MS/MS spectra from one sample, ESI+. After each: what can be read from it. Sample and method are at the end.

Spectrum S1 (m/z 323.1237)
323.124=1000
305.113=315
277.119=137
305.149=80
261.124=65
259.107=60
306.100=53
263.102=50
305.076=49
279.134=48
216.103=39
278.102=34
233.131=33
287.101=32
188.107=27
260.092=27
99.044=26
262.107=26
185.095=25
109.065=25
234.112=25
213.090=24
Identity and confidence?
The ion is C15H19N2O6+. It comes off at 110 s.
Peak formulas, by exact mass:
- 323.124 C15H19N2O6+ (precursor)
- 305.113 C15H17N2O5+ (loss of H2O)
- 279.134 C14H19N2O4+ (loss of CO2)
- 278.102 C14H16NO5+ (loss of CH3NO)
- 277.119 C14H17N2O4+ (loss of CH2O2)
- 263.102 C13H15N2O4+ (loss of C2H4O2)
- 262.107 C14H16NO4+ (loss of CH3NO2)
- 261.124 C14H17N2O3+ (loss of CH2O3)
- 260.092 C14H14NO4+ (loss of CH5NO2)
- 259.107 C14H15N2O3+ (loss of CH2O2 + H2O)
- 234.112 C13H16NO3+ (loss of C2H3NO3)
- 216.103 C13H14NO2+
- 213.090 C14H13O2+
- 188.107 C12H14NO+
- 185.095 C13H13O+
- 109.065 C7H9O+
- 99.044 C5H7O2+

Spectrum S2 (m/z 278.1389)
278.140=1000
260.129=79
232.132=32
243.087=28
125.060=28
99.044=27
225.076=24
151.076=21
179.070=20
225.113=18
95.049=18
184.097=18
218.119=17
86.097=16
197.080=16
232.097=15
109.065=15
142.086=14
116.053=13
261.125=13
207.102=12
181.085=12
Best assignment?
The ion is C15H20NO4+. It comes off at 110 s.
Peak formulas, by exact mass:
- 278.140 C15H20NO4+ (precursor)
- 260.129 C15H18NO3+ (loss of H2O)
- 232.132 C14H18NO2+ (loss of CH2O2)
- 232.097 C13H14NO3+ (loss of C2H6O)
- 225.113 C12H17O4+ (loss of C3H3N)
- 218.119 C13H16NO2+ (loss of C2H4O2)
- 207.102 C12H15O3+ (loss of C3H5NO)
- 197.080 C10H13O4+ (loss of C5H7N)
- 184.097 C9H14NO3+ (loss of C6H6O)
- 181.085 C10H13O3+ (loss of C5H7NO)
- 179.070 C10H11O3+ (loss of C5H9NO)
- 151.076 C9H11O2+
- 142.086 C7H12NO2+
- 125.060 C7H9O2+
- 109.065 C7H9O+
- 99.044 C5H7O2+
- 95.049 C6H7O+
- 86.097 C5H12N+

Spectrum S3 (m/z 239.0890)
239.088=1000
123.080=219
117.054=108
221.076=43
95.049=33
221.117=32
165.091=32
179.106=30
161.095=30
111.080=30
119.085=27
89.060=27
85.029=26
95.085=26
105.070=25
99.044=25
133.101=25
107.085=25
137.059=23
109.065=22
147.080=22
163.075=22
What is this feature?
The ion is C10H16NaO5+. This ion alone may not settle the call. It comes off at 111 s.
Peak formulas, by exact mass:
- 239.088 C10H16NaO5+ (precursor)
- 165.091 C10H13O2+ (loss of H3NaO3)
- 163.075 C10H11O2+ (loss of H5NaO3)
- 147.080 C10H11O+ (loss of H5NaO4)
- 137.059 C8H9O2+
- 119.085 C9H11+
- 117.054 C5H9O3+
- 111.080 C7H11O+
- 109.065 C7H9O+
- 107.085 C8H11+
- 105.070 C8H9+
- 99.044 C5H7O2+
- 95.085 C7H11+
- 95.049 C6H7O+
- 89.060 C4H9O2+
- 85.029 C4H5O2+

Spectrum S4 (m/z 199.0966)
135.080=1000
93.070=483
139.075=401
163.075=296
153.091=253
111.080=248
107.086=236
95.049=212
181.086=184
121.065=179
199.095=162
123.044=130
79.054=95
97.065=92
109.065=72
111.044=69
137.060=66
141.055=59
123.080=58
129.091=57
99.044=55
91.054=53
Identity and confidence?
Likely formula C10H14O4 ([M+H]+, ion C10H15O4+). It comes off at 113 s.
Peak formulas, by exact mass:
- 199.095 C10H15O4+ (precursor)
- 181.086 C10H13O3+ (loss of H2O)
- 163.075 C10H11O2+ (loss of 2 H2O)
- 153.091 C9H13O2+ (loss of CH2O2)
- 141.055 C7H9O3+ (loss of C3H6O)
- 139.075 C8H11O2+ (loss of C2H4O2)
- 137.060 C8H9O2+ (loss of C2H6O2)
- 129.091 C7H13O2+ (loss of C3H2O2)
- 123.044 C7H7O2+ (loss of C3H8O2)
- 111.080 C7H11O+ (loss of C3H4O3)
- 111.044 C6H7O2+ (loss of C4H8O2)
- 109.065 C7H9O+ (loss of C3H6O3)
- 107.086 C8H11+ (loss of C2H4O4)
- 99.044 C5H7O2+
- 97.065 C6H9O+
- 95.049 C6H7O+
- 93.070 C7H9+
- 91.054 C7H7+
- 79.054 C6H7+

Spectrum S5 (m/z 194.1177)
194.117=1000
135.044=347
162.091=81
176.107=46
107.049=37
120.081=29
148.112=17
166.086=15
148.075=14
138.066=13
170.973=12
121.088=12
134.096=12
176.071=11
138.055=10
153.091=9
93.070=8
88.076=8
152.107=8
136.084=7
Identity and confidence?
The ion is C11H16NO2+. It comes off at 118 s.
Peak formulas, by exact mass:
- 194.117 C11H16NO2+ (precursor)
- 176.107 C11H14NO+ (loss of H2O)
- 166.086 C9H12NO2+ (loss of C2H4)
- 162.091 C10H12NO+ (loss of CH4O)
- 148.112 C10H14N+ (loss of CH2O2)
- 148.075 C9H10NO+ (loss of C2H6O)
- 135.044 C8H7O2+ (loss of C3H9N)
- 120.081 C8H10N+ (loss of C3H6O2)
- 107.049 C7H7O+ (loss of C4H9NO)

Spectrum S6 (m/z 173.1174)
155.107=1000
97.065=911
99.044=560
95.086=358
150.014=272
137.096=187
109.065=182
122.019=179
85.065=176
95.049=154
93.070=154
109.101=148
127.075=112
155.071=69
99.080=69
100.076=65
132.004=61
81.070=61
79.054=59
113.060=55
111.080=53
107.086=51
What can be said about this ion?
The ion is C9H17O3+. It comes off at 119 s.
Peak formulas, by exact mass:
- 155.107 C9H15O2+ (loss of H2O)
- 137.096 C9H13O+ (loss of 2 H2O)
- 127.075 C7H11O2+ (loss of C2H6O)
- 113.060 C6H9O2+ (loss of C3H8O)
- 111.080 C7H11O+ (loss of C2H6O2)
- 109.101 C8H13+ (loss of CH2O2 + H2O)
- 109.065 C7H9O+ (loss of C2H8O2)
- 107.086 C8H11+ (loss of CH6O3)
- 99.080 C6H11O+ (loss of C3H6O2)
- 99.044 C5H7O2+ (loss of C4H10O)
- 97.065 C6H9O+ (loss of C3H8O2)
- 95.086 C7H11+ (loss of C2H6O3)
- 95.049 C6H7O+ (loss of C3H10O2)
- 93.070 C7H9+ (loss of C2H8O3)
- 85.065 C5H9O+ (loss of C4H8O2)
- 81.070 C6H9+ (loss of C3H8O3)
- 79.054 C6H7+ (loss of C3H10O3)

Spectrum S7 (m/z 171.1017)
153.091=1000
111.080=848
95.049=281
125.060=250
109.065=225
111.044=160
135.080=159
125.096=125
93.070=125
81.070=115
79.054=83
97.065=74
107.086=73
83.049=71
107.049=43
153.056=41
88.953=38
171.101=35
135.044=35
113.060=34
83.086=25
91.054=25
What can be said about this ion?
Likely formula C9H14O3 ([M+H]+, ion C9H15O3+). It comes off at 119 s.
Peak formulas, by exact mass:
- 171.101 C9H15O3+ (precursor)
- 153.091 C9H13O2+ (loss of H2O)
- 125.060 C7H9O2+ (loss of C2H6O)
- 111.080 C7H11O+ (loss of C2H4O2)
- 111.044 C6H7O2+ (loss of C3H8O)
- 109.065 C7H9O+ (loss of C2H6O2)
- 107.086 C8H11+ (loss of CH2O2 + H2O)
- 107.049 C7H7O+ (loss of C2H8O2)
- 97.065 C6H9O+ (loss of C3H6O2)
- 95.049 C6H7O+ (loss of C3H8O2)
- 93.070 C7H9+ (loss of C2H6O3)
- 83.049 C5H7O+ (loss of C4H8O2)
- 81.070 C6H9+ (loss of C3H6O3)
- 79.054 C6H7+ (loss of C3H8O3)

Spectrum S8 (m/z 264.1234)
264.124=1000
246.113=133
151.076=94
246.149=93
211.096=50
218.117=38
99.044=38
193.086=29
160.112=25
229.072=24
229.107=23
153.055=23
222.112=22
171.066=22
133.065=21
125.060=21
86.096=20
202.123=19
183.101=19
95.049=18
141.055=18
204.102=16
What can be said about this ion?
The ion is C14H18NO4+. It comes off at 122 s.
Peak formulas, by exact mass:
- 264.124 C14H18NO4+ (precursor)
- 246.113 C14H16NO3+ (loss of H2O)
- 222.112 C12H16NO3+ (loss of C2H2O)
- 218.117 C13H16NO2+ (loss of CH2O2)
- 211.096 C11H15O4+ (loss of C3H3N)
- 204.102 C12H14NO2+ (loss of C2H4O2)
- 202.123 C13H16NO+ (loss of CH2O3)
- 193.086 C11H13O3+ (loss of C3H5NO)
- 183.101 C10H15O3+ (loss of C4H3NO)
- 171.066 C8H11O4+ (loss of C6H7N)
- 160.112 C11H14N+
- 153.055 C8H9O3+
- 151.076 C9H11O2+
- 141.055 C7H9O3+
- 133.065 C9H9O+
- 125.060 C7H9O2+
- 99.044 C5H7O2+
- 95.049 C6H7O+
- 86.096 C5H12N+

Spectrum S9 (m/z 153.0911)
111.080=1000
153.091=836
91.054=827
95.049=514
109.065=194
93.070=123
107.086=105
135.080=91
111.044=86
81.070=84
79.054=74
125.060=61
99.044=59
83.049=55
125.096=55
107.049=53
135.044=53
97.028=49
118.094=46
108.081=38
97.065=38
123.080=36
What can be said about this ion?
The ion is C9H13O2+. It comes off at 124 s.
Peak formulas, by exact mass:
- 153.091 C9H13O2+ (precursor)
- 125.060 C7H9O2+ (loss of C2H4)
- 111.080 C7H11O+ (loss of C2H2O)
- 111.044 C6H7O2+ (loss of C3H6)
- 109.065 C7H9O+ (loss of C2H4O)
- 107.086 C8H11+ (loss of CH2O2)
- 107.049 C7H7O+ (loss of C2H6O)
- 99.044 C5H7O2+ (loss of C4H6)
- 97.028 C5H5O2+ (loss of C4H8)
- 95.049 C6H7O+ (loss of C3H6O)
- 93.070 C7H9+ (loss of C2H4O2)
- 91.054 C7H7+ (loss of C2H6O2)
- 83.049 C5H7O+ (loss of C4H6O)
- 81.070 C6H9+ (loss of C3H4O2)
- 79.054 C6H7+ (loss of C3H6O2)

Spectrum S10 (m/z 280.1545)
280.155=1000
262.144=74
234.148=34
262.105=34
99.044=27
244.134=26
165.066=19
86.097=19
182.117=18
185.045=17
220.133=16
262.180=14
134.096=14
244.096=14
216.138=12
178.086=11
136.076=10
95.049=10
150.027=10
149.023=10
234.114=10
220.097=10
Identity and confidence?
The ion is C15H22NO4+. It comes off at 124 s.
Peak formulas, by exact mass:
- 280.155 C15H22NO4+ (precursor)
- 262.144 C15H20NO3+ (loss of H2O)
- 244.134 C15H18NO2+ (loss of 2 H2O)
- 234.148 C14H20NO2+ (loss of CH2O2)
- 220.133 C13H18NO2+ (loss of C2H4O2)
- 220.097 C12H14NO3+ (loss of C3H8O)
- 216.138 C14H18NO+ (loss of CH2O2 + H2O)
- 182.117 C10H16NO2+ (loss of C5H6O2)
- 178.086 C10H12NO2+
- 149.023 C8H5O3+
- 136.076 C8H10NO+
- 134.096 C9H12N+
- 99.044 C5H7O2+
- 95.049 C6H7O+
- 86.097 C5H12N+

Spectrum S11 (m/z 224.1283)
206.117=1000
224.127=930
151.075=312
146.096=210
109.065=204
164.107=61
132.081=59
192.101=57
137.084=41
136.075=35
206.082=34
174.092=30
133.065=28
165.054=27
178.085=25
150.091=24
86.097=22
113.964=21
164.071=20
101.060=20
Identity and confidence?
The ion is C12H18NO3+. It comes off at 125 s.
Peak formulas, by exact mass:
- 224.127 C12H18NO3+ (precursor)
- 206.117 C12H16NO2+ (loss of H2O)
- 192.101 C11H14NO2+ (loss of CH4O)
- 164.107 C10H14NO+ (loss of C2H4O2)
- 151.075 C9H11O2+ (loss of C3H7NO)
- 146.096 C10H12N+ (loss of C2H6O3)
- 132.081 C9H10N+ (loss of C3H8O3)
- 109.065 C7H9O+

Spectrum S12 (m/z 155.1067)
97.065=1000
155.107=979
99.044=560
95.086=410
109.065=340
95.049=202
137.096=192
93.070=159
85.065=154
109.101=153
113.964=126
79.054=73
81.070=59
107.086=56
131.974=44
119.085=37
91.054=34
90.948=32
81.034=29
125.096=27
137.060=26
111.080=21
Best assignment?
Likely formula C9H14O2 ([M+H]+, ion C9H15O2+). It comes off at 126 s.
Structure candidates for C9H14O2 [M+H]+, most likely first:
- 9% 4-Oxo-2-nonenal, CCCCCC(=O)C=CC=O
- 6% 3Z-Nonen-2,5-dione, CCCCC(=O)C=CC(C)=O
- 5% 5-pentyl-3H-furan-2-one, CCCCCC1=CCC(=O)O1
- 3% (5-butylfuran-2-yl)methanol, CCCCc1ccc(CO)o1
- 77% none of these
Peak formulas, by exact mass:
- 155.107 C9H15O2+ (precursor)
- 137.096 C9H13O+ (loss of H2O)
- 109.101 C8H13+ (loss of CH2O2)
- 109.065 C7H9O+ (loss of C2H6O)
- 107.086 C8H11+ (loss of CH4O2)
- 99.044 C5H7O2+ (loss of C4H8)
- 97.065 C6H9O+ (loss of C3H6O)
- 95.086 C7H11+ (loss of C2H4O2)
- 95.049 C6H7O+ (loss of C3H8O)
- 93.070 C7H9+ (loss of C2H6O2)
- 85.065 C5H9O+ (loss of C4H6O)
- 81.070 C6H9+ (loss of C3H6O2)
- 79.054 C6H7+ (loss of C3H8O2)

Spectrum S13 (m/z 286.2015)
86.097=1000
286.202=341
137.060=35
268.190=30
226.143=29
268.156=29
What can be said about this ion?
The ion is C15H28NO4+. It comes off at 126 s.
Peak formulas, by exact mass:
- 286.202 C15H28NO4+ (precursor)
- 86.097 C5H12N+

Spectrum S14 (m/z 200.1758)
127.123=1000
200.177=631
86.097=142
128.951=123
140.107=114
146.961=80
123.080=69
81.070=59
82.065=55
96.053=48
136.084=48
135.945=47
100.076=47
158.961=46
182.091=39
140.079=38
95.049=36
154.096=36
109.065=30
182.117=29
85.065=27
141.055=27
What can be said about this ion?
The ion is C10H22N3O+. It comes off at 128 s.
Peak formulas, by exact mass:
- 200.177 C10H22N3O+ (precursor)
- 140.107 C8H14NO+ (loss of C2H8N2)
- 127.123 C7H15N2+ (loss of C3H7NO)
- 100.076 C5H10NO+
- 86.097 C5H12N+
- 82.065 C5H8N+
- 81.070 C6H9+

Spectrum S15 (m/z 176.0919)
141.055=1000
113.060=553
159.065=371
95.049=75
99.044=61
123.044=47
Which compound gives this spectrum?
Likely formula C7H10O4 ([M+NH4]+, ion C7H14NO4+). It comes off at 130 s.
Peak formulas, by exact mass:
- 159.065 C7H11O4+ (loss of NH3)
- 141.055 C7H9O3+ (loss of H2O + NH3)
- 123.044 C7H7O2+ (loss of 2 H2O + NH3)
- 113.060 C6H9O2+ (loss of CH5NO2)
- 99.044 C5H7O2+ (loss of C2H7NO2)
- 95.049 C6H7O+ (loss of CH7NO3)

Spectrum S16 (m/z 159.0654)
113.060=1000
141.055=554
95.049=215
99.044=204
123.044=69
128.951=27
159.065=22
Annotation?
The ion is C7H11O4+. It comes off at 130 s.
Peak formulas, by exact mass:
- 159.065 C7H11O4+ (precursor)
- 141.055 C7H9O3+ (loss of H2O)
- 123.044 C7H7O2+ (loss of 2 H2O)
- 113.060 C6H9O2+ (loss of CH2O2)
- 99.044 C5H7O2+ (loss of C2H4O2)
- 95.049 C6H7O+ (loss of CH2O2 + H2O)

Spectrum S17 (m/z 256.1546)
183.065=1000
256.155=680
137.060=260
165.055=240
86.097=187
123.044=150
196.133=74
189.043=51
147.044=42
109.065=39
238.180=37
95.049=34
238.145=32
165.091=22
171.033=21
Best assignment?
The ion is C13H22NO4+. It comes off at 130 s.
Peak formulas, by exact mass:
- 256.155 C13H22NO4+ (precursor)
- 196.133 C11H18NO2+ (loss of C2H4O2)
- 183.065 C9H11O4+ (loss of C4H11N)
- 137.060 C8H9O2+
- 123.044 C7H7O2+
- 86.097 C5H12N+

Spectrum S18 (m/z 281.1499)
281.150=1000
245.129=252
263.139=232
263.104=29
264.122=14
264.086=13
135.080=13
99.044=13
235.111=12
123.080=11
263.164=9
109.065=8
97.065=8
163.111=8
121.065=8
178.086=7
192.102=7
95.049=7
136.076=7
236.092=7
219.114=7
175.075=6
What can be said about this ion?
The ion is C14H21N2O4+. It comes off at 131 s.
Structure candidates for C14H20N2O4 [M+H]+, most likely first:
- 16% NCCCC(NC(Cc1ccccc1)C(=O)O)C(=O)O
- 9% 2,5-bis(propylamino)terephthalic acid, CCCNc1cc(C(=O)O)c(NCCC)cc1C(=O)O
- 75% none of these
Peak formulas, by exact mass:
- 281.150 C14H21N2O4+ (precursor)
- 264.122 C14H18NO4+ (loss of NH3)
- 263.139 C14H19N2O3+ (loss of H2O)
- 245.129 C14H17N2O2+ (loss of 2 H2O)
- 99.044 C5H7O2+

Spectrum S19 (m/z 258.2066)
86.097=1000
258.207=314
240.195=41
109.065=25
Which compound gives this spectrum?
The ion is C14H28NO3+. It comes off at 132 s.
Peak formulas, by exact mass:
- 258.207 C14H28NO3+ (precursor)
- 240.195 C14H26NO2+ (loss of H2O)
- 86.097 C5H12N+

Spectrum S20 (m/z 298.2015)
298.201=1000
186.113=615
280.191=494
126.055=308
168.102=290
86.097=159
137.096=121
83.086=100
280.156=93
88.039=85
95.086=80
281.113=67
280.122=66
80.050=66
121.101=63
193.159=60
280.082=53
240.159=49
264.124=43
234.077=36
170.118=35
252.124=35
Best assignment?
The ion is C16H28NO4+. It comes off at 132 s.
Peak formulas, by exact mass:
- 298.201 C16H28NO4+ (precursor)
- 280.191 C16H26NO3+ (loss of H2O)
- 240.159 C13H22NO3+ (loss of C3H6O)
- 193.159 C13H21O+
- 186.113 C9H16NO3+
- 170.118 C9H16NO2+
- 168.102 C9H14NO2+
- 137.096 C9H13O+
- 126.055 C6H8NO2+
- 95.086 C7H11+
- 88.039 C3H6NO2+
- 86.097 C5H12N+
- 83.086 C6H11+
- 80.050 C5H6N+

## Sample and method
Source given for the study: environmental samples
Acquired on: Q Exactive
Preparation in this study: DOM solid-phase extracted on PPL cartridges, eluted with methanol; LC-MS on Q Exactive.
Material: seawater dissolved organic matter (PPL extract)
Setting: water depth 900 m
Extract: PPL solid-phase extraction, methanol
Dataset: DOM - Patagonia Fjord
MassIVE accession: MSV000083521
